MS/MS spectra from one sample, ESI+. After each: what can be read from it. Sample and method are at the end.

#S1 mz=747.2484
137.057 (18, C6H10NaO2+), 187.063 (12), 205.069 (15), 329.087 (15, C14H17O9+), 389.105 (140), 390.106 (15), 513.151 (21), 585.184 (11), 745.243 (11), 747.246 (999)
Annotation: Ion C34H44NaO17+, likely [M+Na]+ of C34H44O17; structure open. Eluted at 4.2 min.

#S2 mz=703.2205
135.042 (14, C6H8NaO2+), 137.059 (13, C8H9O2+), 219.017 (11), 347.094 (125), 348.096 (14), 360.097 (36), 363.062 (21), 381.069 (28), 471.149 (29), 703.222 (999, precursor)
Annotation: Ion C32H40NaO16+, likely [M+Na]+ of C32H40O16; structure open. Eluted at 4.3 min.
Possible structures for C32H40O16 [M+Na]+ (probability): COc1cc(C2OCC3C(c4ccc5c(c4)OCO5)OCC23)ccc1OC1OC(COC2OC(CO)C(O)C(O)C2O)C(O)C(O)C1O (in silico) (0.19); COc1cc(C2OCC3C(c4ccc5c(c4)OCO5)OCC23)ccc1OC1OC(CO)C(O)C(O)C1OC1OC(CO)C(O)C(O)C1O (in silico) (0.04); other (0.77)

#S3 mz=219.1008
115.054 (357, C9H7+ (loss of C4H8O3)), 129.069 (665, C10H9+ (loss of C3H6O3)), 131.049 (286, C9H7O+ (loss of C4H8O2)), 131.085 (337, C10H11+ (loss of C3H4O3)), 141.069 (611, C11H9+ (loss of C2H6O3)), 145.064 (317, C10H9O+ (loss of C3H6O2)), 157.064 (303, C11H9O+ (loss of C2H6O2)), 158.072 (535, C11H10O+•), 174.066 (999, C11H10O2+•), 189.090 (328, C12H13O2+ (loss of CH2O))
Annotation: The ion is C13H15O3+. Eluted at 4.3 min.

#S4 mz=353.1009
137.022 (215, C7H5O3+), 151.038 (956, C8H7O3+), 185.059 (999, C12H9O2+ (loss of C8H8O4)), 186.064 (294), 235.074 (217, C16H11O2+ (loss of C4H6O4)), 247.073 (252, C17H11O2+ (loss of C3H6O4)), 277.083 (258, C18H13O3+ (loss of C2H4O3)), 278.056 (183, C17H10O4+•), 293.079 (256, C18H13O4+ (loss of C2H4O2)), 305.081 (332, C19H13O4+ (loss of CH4O2))
Annotation: The ion is C20H17O6+. Eluted at 4.5 min.

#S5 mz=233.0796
115.054 (715, C9H7+ (loss of C4H6O4)), 128.061 (329, C10H8+•), 129.068 (483, C10H9+ (loss of C3H4O4)), 135.043 (979, C8H7O2+ (loss of C5H6O2)), 143.049 (523, C10H7O+ (loss of C3H6O3)), 155.058 (158), 157.064 (228, C11H9O+ (loss of C2H4O3)), 173.059 (999, C11H9O2+ (loss of C2H4O2)), 185.058 (760, C12H9O2+ (loss of CH4O2)), 186.065 (252)
Annotation: The ion is C13H13O4+. Eluted at 4.5 min.

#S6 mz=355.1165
139.038 (332, C7H7O3+), 153.054 (783, C8H9O3+), 185.058 (999, C12H9O2+ (loss of C8H10O4)), 235.075 (450, C16H11O2+ (loss of C4H8O4)), 247.074 (453, C17H11O2+ (loss of C3H8O4)), 275.070 (271, C18H11O3+ (loss of C2H8O3)), 277.085 (314, C18H13O3+ (loss of C2H6O3)), 278.057 (382, C17H10O4+•), 293.080 (431, C18H13O4+ (loss of C2H6O2)), 305.080 (419, C19H13O4+ (loss of CH6O2))
Annotation: The ion is C20H19O6+. Eluted at 4.5 min.

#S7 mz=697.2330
135.043 (999, C8H7O2+), 173.059 (633, C11H9O2+), 185.059 (192, C12H9O2+), 187.074 (158, C12H11O2+), 203.069 (705, C12H11O3+), 207.064 (93, C11H11O4+), 215.069 (425, C13H11O3+), 233.080 (677, C13H13O4+), 234.083 (91), 355.117 (103, C20H19O6+)
Annotation: The ion is C32H41O17+. Eluted at 4.5 min.

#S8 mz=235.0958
115.054 (440, C9H7+ (loss of C4H8O4)), 129.067 (99), 143.048 (201, C10H7O+ (loss of C3H8O3)), 144.056 (300, C10H8O+•), 160.051 (870, C10H8O2+•), 161.053 (105), 172.050 (261), 175.075 (999, C11H11O2+ (loss of C2H4O2)), 176.078 (93), 187.074 (838, C12H11O2+ (loss of CH4O2))
Annotation: The ion is C13H15O4+. Eluted at 4.7 min.
Possible structures for C13H16O5 [M+H-H2O]+ (probability): COc1cc(C2OCC3C(O)OCC23)ccc1O (in silico) (0.11); other (0.89)

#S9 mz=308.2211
122.059 (59, C7H8NO+ (loss of C11H22O2)), 136.074 (60), 179.129 (99), 192.137 (44, C12H18NO+ (loss of C6H12O2)), 262.216 (120, C17H28NO+ (loss of CH2O2)), 290.211 (847, C18H28NO2+ (loss of H2O)), 291.214 (149), 308.221 (999, precursor)
Annotation: Ion C18H30NO3+, likely [M+H]+ of C18H29NO3; structure open. Eluted at 4.7 min.

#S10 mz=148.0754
103.055 (221, C8H7+ (loss of CH3NO)), 105.044 (134), 115.052 (50), 130.065 (999, C9H8N+ (loss of H2O)), 131.069 (90)
Annotation: Ion C9H10NO+, likely [M+H]+ of C9H9NO; structure open. Eluted at 4.8 min.
Possible structures for C9H9NO [M+H]+ (probability): (NE)-N-[(E)-3-phenylprop-2-enylidene]hydroxylamine, ON=CC=Cc1ccccc1 (0.17); 2-Indanone oxime, ON=C1Cc2ccccc2C1 (0.04); (NE)-N-(2,3-dihydroinden-1-ylidene)hydroxylamine, ON=C1CCc2ccccc21 (0.03); other (0.76)

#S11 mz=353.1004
137.023 (233, C7H5O3+), 151.038 (999, C8H7O3+), 185.059 (879, C12H9O2+ (loss of C8H8O4)), 186.065 (345), 187.073 (260), 235.074 (389, C16H11O2+ (loss of C4H6O4)), 247.073 (317), 277.085 (368, C18H13O3+ (loss of C2H4O3)), 293.078 (278, C18H13O4+ (loss of C2H4O2)), 305.079 (463, C19H13O4+ (loss of CH4O2))
Annotation: The ion is C20H17O6+. Eluted at 5.0 min.

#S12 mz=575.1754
135.043 (999, C8H7O2+), 151.038 (471, C8H7O3+), 173.059 (455, C11H9O2+), 185.059 (516, C12H9O2+), 187.062 (277), 203.069 (502, C12H11O3+), 233.079 (239, C13H13O4+), 323.092 (248, C19H15O5+), 335.091 (380, C20H15O5+), 353.101 (254, C20H17O6+)
Annotation: Ion C28H31O13+, likely [M+H]+ of C28H30O13; structure open. Eluted at 5.0 min.
Possible structures for C28H30O13 [M+H]+ (probability): CC(=O)OCC1OC(Oc2cc3c(cc2C2OCC4C(c5ccc6c(c5)OCO6)OCC24)OCO3)C(O)C(O)C1O (in silico) (0.19); other (0.81)

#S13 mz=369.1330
117.033 (77, C8H5O+), 137.058 (65), 145.027 (663, C9H5O2+), 149.060 (100, C9H9O2+), 151.075 (62, C9H11O2+), 161.060 (105, C10H9O2+), 177.054 (999, C10H9O3+ (loss of C11H12O3)), 178.057 (131), 253.085 (132, C16H13O3+ (loss of C5H8O3)), 285.110 (194, C17H17O4+ (loss of C4H4O2))
Annotation: C21H20O6, seen as [M+H]+. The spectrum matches curcumin, COc1cc(C=CC(=O)CC(=O)C=Cc2ccc(O)c(OC)c2)ccc1O (MSI level 2). Ambiguous: COc1cc(C=CC(=O)C=C(O)C=Cc2ccc(O)c(OC)c2)ccc1O fits too. Eluted at 5.1 min.

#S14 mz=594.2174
135.043 (999, C8H7O2+), 136.046 (91), 173.060 (46, C11H9O2+), 184.073 (149, C9H12O4+•), 187.059 (87, C8H11O5+), 203.069 (212, C12H11O3+), 215.071 (60, C13H11O3+), 233.079 (71, C13H13O4+), 367.100 (334, C17H19O9+)
Annotation: Ion C28H36NO13+, likely [M+NH4]+ of C28H32O13; structure open. Eluted at 5.3 min.

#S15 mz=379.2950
147.079 (218, C10H11O+), 151.074 (276, C9H11O2+), 161.096 (231, C11H13O+), 163.075 (256, C10H11O2+), 175.074 (354, C11H11O2+), 175.110 (270, C12H15O+), 273.183 (259), 344.257 (999, C22H34NO2+ (loss of H2O + NH3)), 345.260 (203), 361.286 (963, C22H37N2O2+ (loss of H2O))
Annotation: Ion C22H39N2O3+, likely [M+H]+ of C22H38N2O3; structure open. Eluted at 5.4 min.

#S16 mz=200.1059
106.065 (135, C7H8N+ (loss of C6H6O)), 107.072 (117, C7H9N+•), 108.046 (103), 109.052 (999, C6H7NO+•), 110.056 (72), 154.066 (72, C11H8N+ (loss of C2H6O)), 155.076 (68), 185.083 (104, C12H11NO+•), 198.090 (71), 200.105 (292, precursor)
Annotation: Ion C13H14NO+, likely [M+H]+ of C13H13NO; structure open. Eluted at 5.6 min.

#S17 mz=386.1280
108.042 (102, C4H4N4+•), 125.059 (96, C7H9O2+), 156.011 (92, C6H6NO2S+), 215.098 (92), 229.108 (999, C12H13N4O+ (loss of C6H7NO2S)), 230.114 (453), 231.123 (444, C12H15N4O+ (loss of C6H5NO2S)), 293.068 (83), 320.152 (66), 386.127 (566, precursor)
Annotation: Ion C18H20N5O3S+, likely [M+H]+ of C18H19N5O3S; structure open. Eluted at 5.8 min.
Possible structures for C18H19N5O3S [M+H]+ (probability): Nc1ccc(S(=O)(=O)Nc2nc3ccccc3nc2N2CCOCC2)cc1 (0.11); other (0.89)

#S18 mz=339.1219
119.049 (174, C8H7O+ from *C=Cc1ccc(O)cc1), 131.049 (91, C9H7O+), 145.028 (509, C9H5O2+ (loss of C11H14O3)), 147.043 (999, C9H7O2+ coumaroyl acylium), 148.046 (158), 151.076 (94, C9H11O2+ (loss of C11H8O3)), 177.054 (636, C10H9O3+ feruloyl acylium), 195.077 (82), 223.074 (282, C15H11O2+ (loss of C5H8O3)), 255.102 (192, C16H15O3+ (loss of C4H4O2))
Annotation: Neutral formula C20H18O5 ([M+H]+); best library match Demethoxycurcumin, SMILES COc1cc(C=CC(=O)CC(=O)C=Cc2ccc(O)cc2)ccc1O. Eluted at 6.0 min.

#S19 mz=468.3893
89.060 (686), 133.086 (999), 134.091 (105), 177.113 (246), 195.123 (85, C8H19O5+), 283.175 (623, C12H27O7+ (loss of C12H27N)), 284.176 (180)
Annotation: Ion C24H54NO7+, likely [M+NH4]+ of C24H50O7; structure open. Eluted at 7.8 min.
Possible structures for C24H50O7 [M+NH4]+ (probability): Hexaethylene glycol monododecyl ether, CCCCCCCCCCCCOCCOCCOCCOCCOCCOCCO (0.30); CCCCCCCCCCC(C)OCCOCCOCCOCCOCCOCCO (in silico) (0.07); CC(C)CC(C)CC(CC(C)C)OCCOCCOCCOCCOCCOCCO (0.07); other (0.56)

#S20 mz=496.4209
89.060 (440), 133.086 (999), 177.111 (351), 178.118 (95), 195.124 (115, C11H17NO2+•), 239.147 (112, C10H23O6+), 283.173 (649, C12H27O7+), 284.176 (167)
Annotation: Ion C26H58NO7+, likely [M+NH4]+ of C26H54O7; structure open. Eluted at 8.5 min.
Possible structures for C26H54O7 [M+NH4]+ (probability): 3,6,9,12,15,18-Hexaoxadotriacontan-1-ol, CCCCCCCCCCCCCCOCCOCCOCCOCCOCCOCCO (0.30); CCCCCCCCCCCCC(C)OCCOCCOCCOCCOCCOCCO (in silico) (0.07); other (0.63)

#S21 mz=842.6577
184.072 (999, C5H15NO4P+), 185.076 (71), 659.598 (106), 660.598 (41), 842.660 (140, precursor)
Annotation: Lipid: PC 40:2 (C48H92NO8P, [M+H]+). Eluted at 9.4 min.

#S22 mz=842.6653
184.073 (999, C5H15NO4P+), 185.076 (60), 659.601 (109), 660.600 (50, C39H83NO4P+ (loss of C9H10O4)), 842.662 (136, precursor)
Annotation: Fragments are those of a phosphatidylcholine. Mass fits PC 40:2, C48H92NO8P, as [M+H]+. Eluted at 9.9 min.

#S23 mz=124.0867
64.928 (40), 83.061 (204, C4H7N2+ (loss of C2H3N)), 107.059 (72, C6H7N2+ (loss of NH3)), 122.095 (111), 124.086 (999, precursor)
Annotation: The ion is C6H10N3+. Eluted at 13.1 min.

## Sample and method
Source given for the study: food metagenome
Instrument: maXis
Preparation in this study: Standard ethanol extraction of food; C18 reversed-phase UHPLC, Bruker maXis Impact, positive polarity LC-MS/MS.
Study design: Untargeted metabolomics of a plate of diverse complex foods from the Global FoodOmics project, extracted with ethanol. The runs cover many different foods with no controlled comparison, plus solvent blanks and a standard mix.
Extract: ethanol
Method: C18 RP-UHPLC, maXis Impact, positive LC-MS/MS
Material: Guacamole
Project: GFOP - Food - Plate13 complex
